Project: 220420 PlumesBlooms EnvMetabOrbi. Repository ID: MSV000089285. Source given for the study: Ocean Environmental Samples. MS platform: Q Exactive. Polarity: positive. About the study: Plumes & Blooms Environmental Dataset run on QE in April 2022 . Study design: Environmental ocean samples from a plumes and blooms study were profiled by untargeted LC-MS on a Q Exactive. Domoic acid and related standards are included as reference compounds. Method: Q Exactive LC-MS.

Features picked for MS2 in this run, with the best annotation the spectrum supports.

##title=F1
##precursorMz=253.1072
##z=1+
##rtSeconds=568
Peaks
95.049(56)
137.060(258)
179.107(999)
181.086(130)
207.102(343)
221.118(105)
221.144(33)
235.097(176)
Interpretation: The ion is C13H17O5+.
Assigned peaks: 235.097 C13H15O4+ loss of H2O; 207.102 C12H15O3+ loss of CH2O2; 181.086 C10H13O3+ loss of C3H4O2; 179.107 C11H15O2+ loss of C2H2O3; 137.060 C8H9O2+; 95.049 C6H7O+

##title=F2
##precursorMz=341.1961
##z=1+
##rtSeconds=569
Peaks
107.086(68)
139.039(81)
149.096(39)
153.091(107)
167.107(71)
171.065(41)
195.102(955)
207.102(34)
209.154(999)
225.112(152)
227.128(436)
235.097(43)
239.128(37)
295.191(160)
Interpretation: The ion is C18H29O6+.
Assigned peaks: 295.191 C17H27O4+ loss of CH2O2; 227.128 C12H19O4+; 225.112 C12H17O4+; 209.154 C13H21O2+; 195.102 C11H15O3+; 171.065 C8H11O4+; 167.107 C10H15O2+; 153.091 C9H13O2+; 139.039 C7H7O3+; 107.086 C8H11+

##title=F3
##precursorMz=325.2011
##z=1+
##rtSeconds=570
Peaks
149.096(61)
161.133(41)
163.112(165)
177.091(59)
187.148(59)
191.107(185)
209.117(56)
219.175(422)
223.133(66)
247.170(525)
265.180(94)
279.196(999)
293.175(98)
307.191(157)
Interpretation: The ion is C18H29O5+.
Assigned peaks: 307.191 C18H27O4+ loss of H2O; 293.175 C17H25O4+ loss of CH4O; 279.196 C17H27O3+ loss of CH2O2; 265.180 C16H25O3+ loss of C2H4O2; 247.170 C16H23O2+ loss of C2H6O3; 223.133 C13H19O3+; 219.175 C15H23O+; 209.117 C12H17O3+; 191.107 C12H15O2+; 187.148 C14H19+; 177.091 C11H13O2+; 163.112 C11H15O+; 161.133 C12H17+; 149.096 C10H13O+

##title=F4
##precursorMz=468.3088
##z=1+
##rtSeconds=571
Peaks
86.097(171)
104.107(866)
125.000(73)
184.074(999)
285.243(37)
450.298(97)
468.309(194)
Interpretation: Fragments are those of a lysophosphatidylcholine. Mass fits LPC 14:0, C22H46NO7P, as [M+H]+.
Assigned peaks: 468.309 C22H47NO7P+ precursor; 450.298 C22H45NO6P+ loss of H2O; 184.074 C5H15NO4P+; 125.000 C2H6O4P+; 104.107 C5H14NO+; 86.097 C5H12N+

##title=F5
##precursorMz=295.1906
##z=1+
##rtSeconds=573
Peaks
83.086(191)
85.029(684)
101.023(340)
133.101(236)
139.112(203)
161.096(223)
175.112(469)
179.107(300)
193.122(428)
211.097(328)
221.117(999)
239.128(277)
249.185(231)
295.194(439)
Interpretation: C17H27O4+; most likely C17H26O4 as [M+H]+. No structure assigned.
Assigned peaks: 249.185 C16H25O2+ loss of CH2O2; 239.128 C13H19O4+ loss of C4H8; 221.117 C13H17O3+ loss of C4H10O; 211.097 C11H15O4+ loss of C6H12; 193.122 C12H17O2+; 179.107 C11H15O2+; 175.112 C12H15O+; 161.096 C11H13O+; 139.112 C9H15O+; 133.101 C10H13+; 101.023 C4H5O3+; 85.029 C4H5O2+; 83.086 C6H11+

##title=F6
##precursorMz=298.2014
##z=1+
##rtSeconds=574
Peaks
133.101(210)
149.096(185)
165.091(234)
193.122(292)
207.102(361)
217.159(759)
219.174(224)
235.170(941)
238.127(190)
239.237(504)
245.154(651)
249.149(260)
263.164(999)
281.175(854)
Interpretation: C16H28NO4+; most likely C16H24O4 as [M+NH4]+. No structure assigned.
Assigned peaks: 281.175 C16H25O4+ loss of NH3; 263.164 C16H23O3+ loss of H2O + NH3; 249.149 C15H21O3+ loss of CH7NO; 245.154 C16H21O2+ loss of 2 H2O + NH3; 235.170 C15H23O2+ loss of CH5NO2; 219.174 C15H23O+ loss of CH5NO3; 217.159 C15H21O+ loss of CH7NO3; 193.122 C12H17O2+; 165.091 C10H13O2+; 149.096 C10H13O+; 133.101 C10H13+

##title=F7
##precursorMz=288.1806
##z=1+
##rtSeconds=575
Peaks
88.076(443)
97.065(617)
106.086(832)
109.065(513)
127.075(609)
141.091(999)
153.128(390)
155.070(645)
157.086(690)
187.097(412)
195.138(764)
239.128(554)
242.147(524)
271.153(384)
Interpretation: The ion is C14H26NO5+.
Assigned peaks: 271.153 C14H23O5+ loss of NH3; 239.128 C13H19O4+ loss of CH7NO; 195.138 C12H19O2+ loss of C2H7NO3; 187.097 C9H15O4+; 157.086 C8H13O3+; 155.070 C8H11O3+; 153.128 C10H17O+; 141.091 C8H13O2+; 127.075 C7H11O2+; 109.065 C7H9O+; 97.065 C6H9O+

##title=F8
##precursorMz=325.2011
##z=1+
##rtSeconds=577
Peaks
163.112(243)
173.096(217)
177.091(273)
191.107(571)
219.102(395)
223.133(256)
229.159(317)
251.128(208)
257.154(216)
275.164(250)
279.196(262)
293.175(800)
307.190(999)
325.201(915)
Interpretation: The ion is C18H29O5+.
Assigned peaks: 325.201 C18H29O5+ precursor; 307.190 C18H27O4+ loss of H2O; 293.175 C17H25O4+ loss of CH4O; 279.196 C17H27O3+ loss of CH2O2; 275.164 C17H23O3+ loss of CH6O2; 257.154 C17H21O2+ loss of CH8O3; 251.128 C14H19O4+ loss of C4H10O; 229.159 C16H21O+ loss of C2H8O4; 223.133 C13H19O3+; 191.107 C12H15O2+; 177.091 C11H13O2+; 173.096 C12H13O+; 163.112 C11H15O+

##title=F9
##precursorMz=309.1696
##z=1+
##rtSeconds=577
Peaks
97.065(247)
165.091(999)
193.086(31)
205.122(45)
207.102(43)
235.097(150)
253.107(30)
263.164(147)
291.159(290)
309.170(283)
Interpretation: The ion is C17H25O5+.
Assigned peaks: 309.170 C17H25O5+ precursor; 291.159 C17H23O4+ loss of H2O; 263.164 C16H23O3+ loss of CH2O2; 235.097 C13H15O4+ loss of C4H10O; 207.102 C12H15O3+; 205.122 C13H17O2+; 165.091 C10H13O2+; 97.065 C6H9O+

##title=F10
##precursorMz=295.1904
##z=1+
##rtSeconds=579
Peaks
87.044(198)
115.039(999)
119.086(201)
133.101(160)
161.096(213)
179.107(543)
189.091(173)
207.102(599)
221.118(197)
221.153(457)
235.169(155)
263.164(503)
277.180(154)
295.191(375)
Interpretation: The ion is C17H27O4+.
Assigned peaks: 295.191 C17H27O4+ precursor; 277.180 C17H25O3+ loss of H2O; 263.164 C16H23O3+ loss of CH4O; 235.169 C15H23O2+ loss of C2H4O2; 221.153 C14H21O2+ loss of C3H6O2; 221.118 C13H17O3+ loss of C4H10O; 207.102 C12H15O3+ loss of C5H12O; 179.107 C11H15O2+; 161.096 C11H13O+; 133.101 C10H13+; 119.086 C9H11+; 115.039 C5H7O3+; 87.044 C4H7O2+

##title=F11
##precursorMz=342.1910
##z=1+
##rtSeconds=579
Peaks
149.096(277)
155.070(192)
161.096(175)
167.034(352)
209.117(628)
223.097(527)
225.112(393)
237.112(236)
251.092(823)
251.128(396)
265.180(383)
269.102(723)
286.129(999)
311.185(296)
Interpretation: The ion is C17H28NO6+.
Assigned peaks: 286.129 C13H20NO6+ loss of C4H8; 269.102 C13H17O6+ loss of C4H11N; 265.180 C16H25O3+ loss of CH3NO3; 251.128 C14H19O4+ loss of C3H9NO2; 237.112 C13H17O4+; 225.112 C12H17O4+; 223.097 C12H15O4+; 209.117 C12H17O3+; 167.034 C8H7O4+; 161.096 C11H13O+; 155.070 C8H11O3+; 149.096 C10H13O+

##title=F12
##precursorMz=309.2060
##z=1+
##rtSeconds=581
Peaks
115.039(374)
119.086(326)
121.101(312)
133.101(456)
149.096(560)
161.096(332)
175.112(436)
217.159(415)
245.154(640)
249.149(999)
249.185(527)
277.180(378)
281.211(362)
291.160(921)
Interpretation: The ion is C18H29O4+.
Assigned peaks: 281.211 C17H29O3+ loss of CO; 277.180 C17H25O3+ loss of CH4O; 249.185 C16H25O2+ loss of C2H4O2; 249.149 C15H21O3+ loss of C3H8O; 245.154 C16H21O2+ loss of C2H8O2; 217.159 C15H21O+ loss of C3H8O3; 175.112 C12H15O+; 161.096 C11H13O+; 149.096 C10H13O+; 133.101 C10H13+; 121.101 C9H13+; 119.086 C9H11+; 115.039 C5H7O3+

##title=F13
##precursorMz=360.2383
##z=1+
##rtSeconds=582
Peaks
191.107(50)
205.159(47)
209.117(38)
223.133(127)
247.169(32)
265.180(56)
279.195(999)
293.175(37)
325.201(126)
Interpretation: C18H34NO6+; most likely C18H30O6 as [M+NH4]+. No structure assigned.
Assigned peaks: 325.201 C18H29O5+ loss of H2O + NH3; 279.195 C17H27O3+ loss of CH7NO3; 265.180 C16H25O3+ loss of C2H9NO3; 191.107 C12H15O2+

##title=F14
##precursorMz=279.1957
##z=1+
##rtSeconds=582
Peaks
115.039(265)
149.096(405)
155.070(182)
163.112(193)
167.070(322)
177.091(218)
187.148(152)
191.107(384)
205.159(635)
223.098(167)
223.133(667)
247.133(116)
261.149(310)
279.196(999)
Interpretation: The ion is C17H27O3+.
Assigned peaks: 279.196 C17H27O3+ precursor; 223.133 C13H19O3+ loss of C4H8; 205.159 C14H21O+ loss of C3H6O2; 191.107 C12H15O2+ loss of C5H12O; 187.148 C14H19+ loss of C3H8O3; 177.091 C11H13O2+; 167.070 C9H11O3+; 163.112 C11H15O+; 155.070 C8H11O3+; 149.096 C10H13O+; 115.039 C5H7O3+

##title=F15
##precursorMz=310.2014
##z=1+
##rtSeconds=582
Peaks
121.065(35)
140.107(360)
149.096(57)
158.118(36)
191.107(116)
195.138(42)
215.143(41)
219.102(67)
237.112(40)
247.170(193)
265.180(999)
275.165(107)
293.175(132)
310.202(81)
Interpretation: The ion is C17H28NO4+.
Assigned peaks: 310.202 C17H28NO4+ precursor; 293.175 C17H25O4+ loss of NH3; 275.165 C17H23O3+ loss of H2O + NH3; 265.180 C16H25O3+ loss of CH3NO; 247.170 C16H23O2+ loss of CH5NO2; 237.112 C13H17O4+ loss of C4H11N; 215.143 C15H19O+ loss of C2H9NO3; 195.138 C12H19O2+; 191.107 C12H15O2+; 149.096 C10H13O+

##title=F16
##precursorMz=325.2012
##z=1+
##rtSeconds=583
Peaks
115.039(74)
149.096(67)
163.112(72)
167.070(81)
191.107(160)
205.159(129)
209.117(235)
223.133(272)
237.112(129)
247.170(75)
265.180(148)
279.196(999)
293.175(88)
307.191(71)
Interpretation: The ion is C18H29O5+.
Assigned peaks: 307.191 C18H27O4+ loss of H2O; 293.175 C17H25O4+ loss of CH4O; 279.196 C17H27O3+ loss of CH2O2; 265.180 C16H25O3+ loss of C2H4O2; 247.170 C16H23O2+ loss of C2H6O3; 237.112 C13H17O4+ loss of C5H12O; 223.133 C13H19O3+; 209.117 C12H17O3+; 205.159 C14H21O+; 191.107 C12H15O2+; 167.070 C9H11O3+; 163.112 C11H15O+; 149.096 C10H13O+; 115.039 C5H7O3+

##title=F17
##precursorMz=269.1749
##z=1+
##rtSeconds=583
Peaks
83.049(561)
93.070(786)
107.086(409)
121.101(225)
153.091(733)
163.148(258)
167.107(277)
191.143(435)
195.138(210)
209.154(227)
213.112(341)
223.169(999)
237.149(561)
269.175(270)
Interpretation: The ion is C15H25O4+.
Assigned peaks: 269.175 C15H25O4+ precursor; 237.149 C14H21O3+ loss of CH4O; 223.169 C14H23O2+ loss of CH2O2; 213.112 C11H17O4+ loss of C4H8; 209.154 C13H21O2+ loss of C2H4O2; 195.138 C12H19O2+ loss of C3H6O2; 191.143 C13H19O+ loss of C2H6O3; 167.107 C10H15O2+; 163.148 C12H19+; 153.091 C9H13O2+; 121.101 C9H13+; 107.086 C8H11+; 93.070 C7H9+; 83.049 C5H7O+

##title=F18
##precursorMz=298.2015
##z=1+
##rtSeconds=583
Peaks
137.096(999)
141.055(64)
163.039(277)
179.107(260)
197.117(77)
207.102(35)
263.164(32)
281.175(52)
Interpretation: The ion is C16H28NO4+.
Assigned peaks: 281.175 C16H25O4+ loss of NH3; 197.117 C11H17O3+; 179.107 C11H15O2+; 163.039 C9H7O3+; 141.055 C7H9O3+; 137.096 C9H13O+

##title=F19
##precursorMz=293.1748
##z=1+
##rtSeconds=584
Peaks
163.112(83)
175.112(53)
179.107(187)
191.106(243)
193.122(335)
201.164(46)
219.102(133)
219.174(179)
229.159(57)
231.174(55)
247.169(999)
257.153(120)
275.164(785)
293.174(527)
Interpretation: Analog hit: Terrecyclic Acid | C=C1C(=O)CC2C3CCC(C(=O)O)C12CC3(C)C | [M+H]+ | delta +44.0262 | +C2H4O. 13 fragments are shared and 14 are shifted. Likely C17H24O4, observed as [M+H]+. The link is tentative.
Assigned peaks: 293.174 C17H25O4+ precursor; 275.164 C17H23O3+ loss of H2O; 257.153 C17H21O2+ loss of 2 H2O; 247.169 C16H23O2+ loss of CH2O2; 231.174 C16H23O+ loss of CH2O3; 229.159 C16H21O+ loss of CH2O2 + H2O; 219.174 C15H23O+ loss of C2H2O3; 219.102 C13H15O3+ loss of C4H10O; 191.106 C12H15O2+; 175.112 C12H15O+; 163.112 C11H15O+

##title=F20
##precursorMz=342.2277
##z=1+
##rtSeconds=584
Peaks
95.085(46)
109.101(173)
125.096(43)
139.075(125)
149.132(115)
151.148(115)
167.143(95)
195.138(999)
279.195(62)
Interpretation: The ion is C18H32NO5+.
Assigned peaks: 279.195 C17H27O3+ loss of CH5NO2; 195.138 C12H19O2+; 167.143 C11H19O+; 151.148 C11H19+; 149.132 C11H17+; 139.075 C8H11O2+; 125.096 C8H13O+; 109.101 C8H13+; 95.085 C7H11+

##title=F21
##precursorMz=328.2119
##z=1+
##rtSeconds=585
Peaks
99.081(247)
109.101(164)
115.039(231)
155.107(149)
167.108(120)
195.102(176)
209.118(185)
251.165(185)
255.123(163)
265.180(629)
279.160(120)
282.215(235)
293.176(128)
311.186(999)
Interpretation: C17H30NO5+; most likely C17H26O5 as [M+NH4]+. No structure assigned.
Assigned peaks: 311.186 C17H27O5+ loss of NH3; 293.176 C17H25O4+ loss of H2O + NH3; 279.160 C16H23O4+ loss of CH7NO; 265.180 C16H25O3+ loss of CH5NO2; 255.123 C13H19O5+ loss of C4H11N; 251.165 C15H23O3+ loss of C2H7NO2; 209.118 C12H17O3+; 195.102 C11H15O3+; 167.108 C10H15O2+; 155.107 C9H15O2+; 115.039 C5H7O3+; 109.101 C8H13+; 99.081 C6H11O+

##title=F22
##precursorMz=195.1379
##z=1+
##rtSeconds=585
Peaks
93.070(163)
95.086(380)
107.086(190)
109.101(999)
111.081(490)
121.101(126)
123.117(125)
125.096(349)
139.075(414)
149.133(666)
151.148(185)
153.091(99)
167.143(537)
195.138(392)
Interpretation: The ion is C12H19O2+. May be an in-source fragment of F17.
Assigned peaks: 195.138 C12H19O2+ precursor; 167.143 C11H19O+ loss of CO; 153.091 C9H13O2+ loss of C3H6; 151.148 C11H19+ loss of CO2; 149.133 C11H17+ loss of CH2O2; 139.075 C8H11O2+ loss of C4H8; 125.096 C8H13O+ loss of C4H6O; 123.117 C9H15+ loss of C3H4O2; 121.101 C9H13+ loss of C3H6O2; 111.081 C7H11O+ loss of C5H8O; 109.101 C8H13+ loss of C4H6O2; 107.086 C8H11+ loss of C4H8O2; 95.086 C7H11+; 93.070 C7H9+

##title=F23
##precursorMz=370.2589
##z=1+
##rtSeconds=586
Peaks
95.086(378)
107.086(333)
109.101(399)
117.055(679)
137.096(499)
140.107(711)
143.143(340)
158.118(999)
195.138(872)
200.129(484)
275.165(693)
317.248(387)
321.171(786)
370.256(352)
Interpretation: The ion is C20H36NO5+.
Assigned peaks: 370.256 C20H36NO5+ precursor; 275.165 C17H23O3+ loss of C3H13NO2; 200.129 C10H18NO3+; 195.138 C12H19O2+; 158.118 C8H16NO2+; 143.143 C9H19O+; 137.096 C9H13O+; 117.055 C5H9O3+; 109.101 C8H13+; 107.086 C8H11+; 95.086 C7H11+

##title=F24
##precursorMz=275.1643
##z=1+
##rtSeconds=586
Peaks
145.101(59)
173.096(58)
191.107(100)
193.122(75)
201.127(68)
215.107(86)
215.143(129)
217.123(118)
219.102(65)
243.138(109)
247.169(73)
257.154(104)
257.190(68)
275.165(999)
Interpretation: The ion is C17H23O3+.
Assigned peaks: 275.165 C17H23O3+ precursor; 257.154 C17H21O2+ loss of H2O; 247.169 C16H23O2+ loss of CO; 243.138 C16H19O2+ loss of CH4O; 219.102 C13H15O3+ loss of C4H8; 217.123 C14H17O2+ loss of C3H6O; 215.143 C15H19O+ loss of C2H4O2; 215.107 C14H15O2+ loss of C3H8O; 201.127 C14H17O+ loss of C3H6O2; 193.122 C12H17O2+ loss of C5H6O; 191.107 C12H15O2+ loss of C5H8O; 173.096 C12H13O+; 145.101 C11H13+

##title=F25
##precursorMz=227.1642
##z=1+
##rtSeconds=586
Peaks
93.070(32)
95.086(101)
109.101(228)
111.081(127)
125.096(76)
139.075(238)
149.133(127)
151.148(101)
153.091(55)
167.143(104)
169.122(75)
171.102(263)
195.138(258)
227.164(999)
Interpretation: The ion is C13H23O3+.
Assigned peaks: 227.164 C13H23O3+ precursor; 195.138 C12H19O2+ loss of CH4O; 171.102 C9H15O3+ loss of C4H8; 169.122 C10H17O2+ loss of C3H6O; 167.143 C11H19O+ loss of C2H4O2; 153.091 C9H13O2+ loss of C4H10O; 151.148 C11H19+ loss of C2H4O3; 149.133 C11H17+ loss of C2H6O3; 139.075 C8H11O2+ loss of C5H12O; 125.096 C8H13O+; 111.081 C7H11O+; 109.101 C8H13+; 95.086 C7H11+; 93.070 C7H9+

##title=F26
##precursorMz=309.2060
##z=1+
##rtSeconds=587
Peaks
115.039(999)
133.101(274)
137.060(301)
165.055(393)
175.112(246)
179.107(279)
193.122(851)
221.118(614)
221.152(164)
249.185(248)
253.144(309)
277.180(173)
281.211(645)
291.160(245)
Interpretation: The ion is C18H29O4+.
Assigned peaks: 281.211 C17H29O3+ loss of CO; 277.180 C17H25O3+ loss of CH4O; 253.144 C14H21O4+ loss of C4H8; 249.185 C16H25O2+ loss of C2H4O2; 221.118 C13H17O3+ loss of C5H12O; 193.122 C12H17O2+; 179.107 C11H15O2+; 175.112 C12H15O+; 165.055 C9H9O3+; 137.060 C8H9O2+; 133.101 C10H13+; 115.039 C5H7O3+

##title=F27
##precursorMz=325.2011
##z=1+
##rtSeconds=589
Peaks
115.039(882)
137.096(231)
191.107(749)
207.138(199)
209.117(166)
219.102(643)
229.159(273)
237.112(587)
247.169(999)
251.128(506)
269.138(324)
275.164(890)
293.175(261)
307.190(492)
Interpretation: The ion is C18H29O5+.
Assigned peaks: 307.190 C18H27O4+ loss of H2O; 293.175 C17H25O4+ loss of CH4O; 275.164 C17H23O3+ loss of CH6O2; 269.138 C14H21O5+ loss of C4H8; 251.128 C14H19O4+ loss of C4H10O; 247.169 C16H23O2+ loss of C2H6O3; 237.112 C13H17O4+ loss of C5H12O; 229.159 C16H21O+ loss of C2H8O4; 209.117 C12H17O3+; 207.138 C13H19O2+; 191.107 C12H15O2+; 137.096 C9H13O+; 115.039 C5H7O3+

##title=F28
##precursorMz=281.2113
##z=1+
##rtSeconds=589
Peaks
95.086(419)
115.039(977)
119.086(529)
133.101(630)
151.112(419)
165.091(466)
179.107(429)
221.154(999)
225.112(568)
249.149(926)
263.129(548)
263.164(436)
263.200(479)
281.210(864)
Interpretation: The ion is C17H29O3+.
Assigned peaks: 281.210 C17H29O3+ precursor; 263.200 C17H27O2+ loss of H2O; 221.154 C14H21O2+ loss of C3H8O; 179.107 C11H15O2+; 165.091 C10H13O2+; 151.112 C10H15O+; 133.101 C10H13+; 119.086 C9H11+; 115.039 C5H7O3+; 95.086 C7H11+

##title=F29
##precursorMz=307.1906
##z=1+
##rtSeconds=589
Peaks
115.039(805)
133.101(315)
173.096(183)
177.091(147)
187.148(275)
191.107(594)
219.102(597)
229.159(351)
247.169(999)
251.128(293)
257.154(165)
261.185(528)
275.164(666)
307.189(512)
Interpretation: The ion is C18H27O4+.
Assigned peaks: 307.189 C18H27O4+ precursor; 275.164 C17H23O3+ loss of CH4O; 261.185 C17H25O2+ loss of CH2O2; 257.154 C17H21O2+ loss of CH6O2; 251.128 C14H19O4+ loss of C4H8; 247.169 C16H23O2+ loss of C2H4O2; 229.159 C16H21O+ loss of C2H6O3; 219.102 C13H15O3+ loss of C5H12O; 191.107 C12H15O2+; 187.148 C14H19+; 177.091 C11H13O2+; 173.096 C12H13O+; 133.101 C10H13+; 115.039 C5H7O3+

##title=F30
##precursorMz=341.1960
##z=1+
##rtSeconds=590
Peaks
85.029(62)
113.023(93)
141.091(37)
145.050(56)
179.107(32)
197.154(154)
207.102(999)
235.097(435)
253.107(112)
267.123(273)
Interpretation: C18H29O6+; most likely C18H28O6 as [M+H]+. No structure assigned.
Assigned peaks: 267.123 C14H19O5+ loss of C4H10O; 253.107 C13H17O5+ loss of C5H12O; 207.102 C12H15O3+; 197.154 C12H21O2+; 145.050 C6H9O4+; 113.023 C5H5O3+; 85.029 C4H5O2+

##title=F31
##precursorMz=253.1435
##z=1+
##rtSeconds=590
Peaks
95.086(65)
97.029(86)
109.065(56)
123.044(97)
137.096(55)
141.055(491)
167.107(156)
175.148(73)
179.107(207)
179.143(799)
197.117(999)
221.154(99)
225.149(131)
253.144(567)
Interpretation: The ion is C14H21O4+.
Assigned peaks: 253.144 C14H21O4+ precursor; 225.149 C13H21O3+ loss of CO; 197.117 C11H17O3+ loss of C3H4O; 179.143 C12H19O+ loss of C2H2O3; 179.107 C11H15O2+ loss of C3H6O2; 175.148 C13H19+ loss of CH2O4; 167.107 C10H15O2+ loss of C4H6O2; 141.055 C7H9O3+; 137.096 C9H13O+; 123.044 C7H7O2+; 109.065 C7H9O+; 97.029 C5H5O2+; 95.086 C7H11+

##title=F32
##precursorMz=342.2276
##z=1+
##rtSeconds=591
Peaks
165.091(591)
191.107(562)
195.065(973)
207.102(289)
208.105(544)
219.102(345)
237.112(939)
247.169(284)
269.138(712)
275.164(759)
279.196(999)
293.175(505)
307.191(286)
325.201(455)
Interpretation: C18H32NO5+; most likely C18H28O5 as [M+NH4]+. No structure assigned.
Assigned peaks: 325.201 C18H29O5+ loss of NH3; 307.191 C18H27O4+ loss of H2O + NH3; 293.175 C17H25O4+ loss of CH7NO; 279.196 C17H27O3+ loss of CH5NO2; 275.164 C17H23O3+ loss of CH9NO2; 269.138 C14H21O5+ loss of C4H11N; 247.169 C16H23O2+ loss of C2H9NO3; 165.091 C10H13O2+

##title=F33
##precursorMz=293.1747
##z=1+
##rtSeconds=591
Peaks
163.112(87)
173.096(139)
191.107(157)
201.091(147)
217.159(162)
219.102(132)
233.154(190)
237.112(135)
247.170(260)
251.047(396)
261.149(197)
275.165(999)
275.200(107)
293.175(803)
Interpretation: The ion is C17H25O4+.
Assigned peaks: 293.175 C17H25O4+ precursor; 275.165 C17H23O3+ loss of H2O; 261.149 C16H21O3+ loss of CH4O; 247.170 C16H23O2+ loss of CH2O2; 237.112 C13H17O4+ loss of C4H8; 233.154 C15H21O2+ loss of C2H4O2; 219.102 C13H15O3+ loss of C4H10O; 217.159 C15H21O+ loss of C2H4O3; 191.107 C12H15O2+; 173.096 C12H13O+; 163.112 C11H15O+
